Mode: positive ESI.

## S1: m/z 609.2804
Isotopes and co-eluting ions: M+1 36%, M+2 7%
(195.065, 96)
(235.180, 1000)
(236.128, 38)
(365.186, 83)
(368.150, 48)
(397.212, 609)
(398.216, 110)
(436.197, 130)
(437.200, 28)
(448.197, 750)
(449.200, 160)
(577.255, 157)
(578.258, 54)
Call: [M+H]+ of C33H40N2O9: Reserpine, COC(=O)C1C2CC3c4[nH]c5cc(OC)ccc5c4CCN3CC2CC(OC(=O)c2cc(OC)c(OC)c(OC)c2)C1OC, or an isomer much like it. (p = 0.97). Elutes at 292 s. CE 35.
Annotated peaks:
  m/z 577.255 C32H37N2O8+
  m/z 448.197 C23H30NO8+
  m/z 436.197 C22H30NO8+
  m/z 397.212 C23H29N2O4+
  m/z 368.150 C21H22NO5+
  m/z 365.186 C22H25N2O3+
  m/z 235.180 C14H23N2O+
  m/z 195.065 C10H11O4+
Ranked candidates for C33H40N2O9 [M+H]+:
  40% Reserpine, COC(=O)C1C2CC3c4[nH]c5cc(OC)ccc5c4CCN3CC2CC(OC(=O)c2cc(OC)c(OC)c(OC)c2)C1OC
  10% Methoserpidine, COC(=O)C1C2CC3c4[nH]c5ccc(OC)cc5c4CCN3CC2CC(OC(=O)c2cc(OC)c(OC)c(OC)c2)C1OC
  4% COC(=O)C1C(OC)C(OC(=O)c2cc(OC)c(OC)c(OC)c2)CC2CCN3CCc4c([nH]c5cc(OC)ccc45)C3C21
  46% other

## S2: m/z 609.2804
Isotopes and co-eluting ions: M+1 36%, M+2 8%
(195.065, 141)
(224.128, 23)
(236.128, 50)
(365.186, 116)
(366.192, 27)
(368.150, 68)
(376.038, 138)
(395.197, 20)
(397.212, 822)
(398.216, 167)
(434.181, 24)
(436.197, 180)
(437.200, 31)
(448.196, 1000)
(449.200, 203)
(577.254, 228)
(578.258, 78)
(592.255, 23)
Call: Level 2: Reserpine | C33H40N2O9 | [M+H]+ | COC(=O)C1C2CC3c4[nH]c5cc(OC)ccc5c4CCN3CC2CC(OC(=O)c2cc(OC)c(OC)c(OC)c2)C1OC. Elutes at 294 s. CE 35.
Annotated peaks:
  m/z 592.255 C33H38NO9+
  m/z 577.254 C32H37N2O8+
  m/z 448.196 C23H30NO8+
  m/z 436.197 C22H30NO8+
  m/z 434.181 C22H28NO8+
  m/z 397.212 C23H29N2O4+
  m/z 368.150 C21H22NO5+
  m/z 365.186 C22H25N2O3+
  m/z 236.128 C13H18NO3+
  m/z 224.128 C12H18NO3+
  m/z 195.065 C10H11O4+ (piece *C(=O)c1cc(OC)c(OC)c(OC)c1)

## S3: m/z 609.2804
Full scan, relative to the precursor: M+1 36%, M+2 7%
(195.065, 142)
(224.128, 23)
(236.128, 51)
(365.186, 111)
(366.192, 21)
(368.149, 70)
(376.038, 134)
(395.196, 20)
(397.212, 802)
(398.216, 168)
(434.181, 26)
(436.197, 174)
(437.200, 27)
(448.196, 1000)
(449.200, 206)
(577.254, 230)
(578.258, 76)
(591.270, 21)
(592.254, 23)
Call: Reserpine, C33H40N2O9, [M+H]+, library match (level 2). SMILES COC(=O)C1C2CC3c4[nH]c5cc(OC)ccc5c4CCN3CC2CC(OC(=O)c2cc(OC)c(OC)c(OC)c2)C1OC. Elutes at 296 s. CE 35.
Annotated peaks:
  m/z 592.254 C33H38NO9+
  m/z 591.270 C33H39N2O8+
  m/z 577.254 C32H37N2O8+
  m/z 448.196 C23H30NO8+
  m/z 436.197 C22H30NO8+
  m/z 434.181 C22H28NO8+
  m/z 397.212 C23H29N2O4+
  m/z 368.149 C21H22NO5+
  m/z 365.186 C22H25N2O3+
  m/z 236.128 C13H18NO3+
  m/z 224.128 C12H18NO3+
  m/z 195.065 C10H11O4+ (piece *C(=O)c1cc(OC)c(OC)c(OC)c1)

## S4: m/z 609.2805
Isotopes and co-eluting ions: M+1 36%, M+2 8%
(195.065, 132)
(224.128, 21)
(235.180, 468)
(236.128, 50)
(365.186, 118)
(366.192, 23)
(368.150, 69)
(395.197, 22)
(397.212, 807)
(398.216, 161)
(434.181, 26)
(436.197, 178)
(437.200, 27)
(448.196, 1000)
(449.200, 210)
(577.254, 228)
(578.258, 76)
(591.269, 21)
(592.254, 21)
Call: [M+H]+ of Reserpine (C33H40N2O9); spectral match. COC(=O)C1C2CC3c4[nH]c5cc(OC)ccc5c4CCN3CC2CC(OC(=O)c2cc(OC)c(OC)c(OC)c2)C1OC. Elutes at 299 s. CE 35.
Annotated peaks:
  m/z 592.254 C33H38NO9+
  m/z 591.269 C33H39N2O8+
  m/z 577.254 C32H37N2O8+
  m/z 448.196 C23H30NO8+
  m/z 436.197 C22H30NO8+
  m/z 434.181 C22H28NO8+
  m/z 397.212 C23H29N2O4+
  m/z 368.150 C21H22NO5+
  m/z 365.186 C22H25N2O3+
  m/z 236.128 C13H18NO3+
  m/z 224.128 C12H18NO3+
  m/z 195.065 C10H11O4+ (piece *C(=O)c1cc(OC)c(OC)c(OC)c1)

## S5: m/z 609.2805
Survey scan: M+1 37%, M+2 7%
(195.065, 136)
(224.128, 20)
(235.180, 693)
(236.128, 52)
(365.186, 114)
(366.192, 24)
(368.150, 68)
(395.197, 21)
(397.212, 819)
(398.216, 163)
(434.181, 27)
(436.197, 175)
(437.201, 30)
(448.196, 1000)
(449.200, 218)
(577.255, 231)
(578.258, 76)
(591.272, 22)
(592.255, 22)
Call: Level 3: C33H40N2O9 | [M+H]+ | Reserpine or isomer | COc1ccc2c3c([nH]c2c1)C1CC2C(CC(OC(=O)c4cc(OC)c(OC)c(OC)c4)C(OC)C2C(=O)OC)CN1CC3. Elutes at 301 s. CE 35.
Annotated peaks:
  m/z 592.255 C33H38NO9+
  m/z 591.272 C33H39N2O8+
  m/z 577.255 C32H37N2O8+
  m/z 448.196 C23H30NO8+
  m/z 436.197 C22H30NO8+
  m/z 434.181 C22H28NO8+
  m/z 397.212 C23H29N2O4+
  m/z 368.150 C21H22NO5+
  m/z 365.186 C22H25N2O3+
  m/z 236.128 C13H18NO3+
  m/z 224.128 C12H18NO3+
  m/z 195.065 C10H11O4+

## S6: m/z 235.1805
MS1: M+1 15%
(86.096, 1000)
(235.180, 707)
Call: C14H23N2O+; most likely C14H22N2O as [M+H]+. No structure assigned. (p = 0.92). Elutes at 451 s. CE 35.
Annotated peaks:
  m/z 235.180 C14H23N2O+ precursor
  m/z 86.096 C5H12N+

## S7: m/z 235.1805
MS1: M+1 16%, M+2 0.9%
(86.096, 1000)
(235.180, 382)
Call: C14H23N2O+; most likely C14H22N2O as [M+H]+. No structure assigned. (p = 0.92). Elutes at 454 s. CE 35.
Annotated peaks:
  m/z 235.180 C14H23N2O+ precursor
  m/z 86.096 C5H12N+

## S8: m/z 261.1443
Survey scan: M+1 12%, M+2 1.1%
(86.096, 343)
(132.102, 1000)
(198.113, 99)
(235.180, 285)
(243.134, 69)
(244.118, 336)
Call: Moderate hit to gamma-Glutamylleucine, CC(C)CC(NC(=O)CCC(N)C(=O)O)C(=O)O; C11H20N2O5 as [M+H]+. The formula is firmer than the structure. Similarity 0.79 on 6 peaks. Elutes at 650 s. CE 35.
Annotated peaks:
  m/z 244.118 C11H18NO5+
  m/z 243.134 C11H19N2O4+
  m/z 198.113 C10H16NO3+
  m/z 132.102 C6H14NO2+
  m/z 86.096 C5H12N+

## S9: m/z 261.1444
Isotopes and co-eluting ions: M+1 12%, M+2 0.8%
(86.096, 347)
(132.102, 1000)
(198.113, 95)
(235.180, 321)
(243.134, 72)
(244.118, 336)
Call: [M+H]+ of C11H20N2O5. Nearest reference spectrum gamma-Glutamylleucine, CC(C)CC(NC(=O)CCC(N)C(=O)O)C(=O)O; the fit is partial, so an isomer is as likely. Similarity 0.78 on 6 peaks. Elutes at 656 s. CE 35.
Annotated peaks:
  m/z 244.118 C11H18NO5+
  m/z 243.134 C11H19N2O4+
  m/z 198.113 C10H16NO3+
  m/z 132.102 C6H14NO2+
  m/z 86.096 C5H12N+

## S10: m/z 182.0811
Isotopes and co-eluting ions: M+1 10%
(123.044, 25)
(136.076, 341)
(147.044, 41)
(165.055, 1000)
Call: C9H12NO3+; most likely C9H11NO3 as [M+H]+. No structure assigned. (p = 0.81). Elutes at 705 s. CE 35.
Annotated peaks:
  m/z 165.055 C9H9O3+
  m/z 147.044 C9H7O2+
  m/z 136.076 C8H10NO+
Ranked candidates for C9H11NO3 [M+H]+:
  32% Tyrosine, NC(Cc1ccc(O)cc1)C(=O)O
  3% 2-[(2-hydroxyphenyl)methylamino]acetic acid, O=C(O)CNCc1ccccc1O
  65% other

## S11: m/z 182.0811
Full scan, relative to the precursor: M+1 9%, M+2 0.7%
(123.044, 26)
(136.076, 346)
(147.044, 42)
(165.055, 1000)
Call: C9H12NO3+; most likely C9H11NO3 as [M+H]+. No structure assigned. (p = 0.81). Elutes at 711 s. CE 35.
Annotated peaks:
  m/z 165.055 C9H9O3+
  m/z 147.044 C9H7O2+
  m/z 136.076 C8H10NO+
Ranked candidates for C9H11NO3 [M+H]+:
  32% Tyrosine, NC(Cc1ccc(O)cc1)C(=O)O
  68% other

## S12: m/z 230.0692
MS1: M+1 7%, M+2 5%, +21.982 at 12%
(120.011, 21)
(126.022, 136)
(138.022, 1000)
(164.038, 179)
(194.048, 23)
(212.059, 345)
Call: TES, C6H15NO6S, [M+H]+, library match (level 2). SMILES O=S(=O)(O)CCNC(CO)(CO)CO. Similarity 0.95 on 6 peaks. Elutes at 754 s. CE 35.
Annotated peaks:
  m/z 212.059 C6H14NO5S+
  m/z 194.048 C6H12NO4S+
  m/z 164.038 C5H10NO3S+
  m/z 138.022 C3H8NO3S+
  m/z 126.022 C2H8NO3S+
  m/z 120.011 C3H6NO2S+

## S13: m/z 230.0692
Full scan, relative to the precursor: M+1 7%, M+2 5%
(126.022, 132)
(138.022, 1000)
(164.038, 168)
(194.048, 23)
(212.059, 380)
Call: Level 2: TES | C6H15NO6S | [M+H]+ | O=S(=O)(O)CCNC(CO)(CO)CO. Elutes at 757 s. CE 35.
Annotated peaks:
  m/z 212.059 C6H14NO5S+
  m/z 194.048 C6H12NO4S+
  m/z 164.038 C5H10NO3S+
  m/z 138.022 C3H8NO3S+
  m/z 126.022 C2H8NO3S+

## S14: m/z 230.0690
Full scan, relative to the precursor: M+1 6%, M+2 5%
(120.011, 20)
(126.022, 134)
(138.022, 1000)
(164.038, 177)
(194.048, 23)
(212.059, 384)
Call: Neutral formula C6H15NO6S ([M+H]+); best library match TES, SMILES O=S(=O)(O)CCNC(CO)(CO)CO. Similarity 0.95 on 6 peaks. Elutes at 759 s. CE 35.
Annotated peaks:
  m/z 212.059 C6H14NO5S+
  m/z 194.048 C6H12NO4S+
  m/z 164.038 C5H10NO3S+
  m/z 138.022 C3H8NO3S+
  m/z 126.022 C2H8NO3S+
  m/z 120.011 C3H6NO2S+

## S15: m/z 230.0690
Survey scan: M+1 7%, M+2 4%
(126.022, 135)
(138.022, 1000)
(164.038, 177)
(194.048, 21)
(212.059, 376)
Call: C6H15NO6S, seen as [M+H]+. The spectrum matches TES, O=S(=O)(O)CCNC(CO)(CO)CO (MSI level 2). Elutes at 761 s. CE 35.
Annotated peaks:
  m/z 212.059 C6H14NO5S+
  m/z 194.048 C6H12NO4S+
  m/z 164.038 C5H10NO3S+
  m/z 138.022 C3H8NO3S+
  m/z 126.022 C2H8NO3S+

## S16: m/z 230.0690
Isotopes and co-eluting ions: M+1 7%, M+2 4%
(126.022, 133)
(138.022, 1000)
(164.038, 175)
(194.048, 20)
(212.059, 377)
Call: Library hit: TES; C6H15NO6S; [M+H]+; S(=O)(=O)(O)CCNC(CO)(CO)CO. Elutes at 763 s. CE 35.
Annotated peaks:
  m/z 212.059 C6H14NO5S+
  m/z 194.048 C6H12NO4S+
  m/z 164.038 C5H10NO3S+
  m/z 138.022 C3H8NO3S+
  m/z 126.022 C2H8NO3S+

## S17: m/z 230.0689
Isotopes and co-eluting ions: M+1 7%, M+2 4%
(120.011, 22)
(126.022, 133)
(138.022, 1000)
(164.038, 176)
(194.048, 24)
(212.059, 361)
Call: Putatively TES (C6H15NO6S, [M+H]+): O=S(=O)(O)CCNC(CO)(CO)CO. Elutes at 765 s. CE 35.
Annotated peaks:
  m/z 212.059 C6H14NO5S+
  m/z 194.048 C6H12NO4S+
  m/z 164.038 C5H10NO3S+
  m/z 138.022 C3H8NO3S+
  m/z 126.022 C2H8NO3S+
  m/z 120.011 C3H6NO2S+

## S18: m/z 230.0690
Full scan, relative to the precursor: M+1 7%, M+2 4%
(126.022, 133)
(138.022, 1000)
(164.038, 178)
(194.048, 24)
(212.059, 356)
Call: [M+H]+, C6H15NO6S, O=S(=O)(O)CCNC(CO)(CO)CO, TES [level 2]. Elutes at 769 s. CE 35.
Annotated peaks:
  m/z 212.059 C6H14NO5S+
  m/z 194.048 C6H12NO4S+
  m/z 164.038 C5H10NO3S+
  m/z 138.022 C3H8NO3S+
  m/z 126.022 C2H8NO3S+

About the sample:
Organism listed for the study: Synechocystis sp. PCC 6803
Mass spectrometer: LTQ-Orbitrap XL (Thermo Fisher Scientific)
Run details: strain: PCC 6803; organism: Synechocystis sp. PCC 6803
Title: Synechocystis sp. metabolite analysis
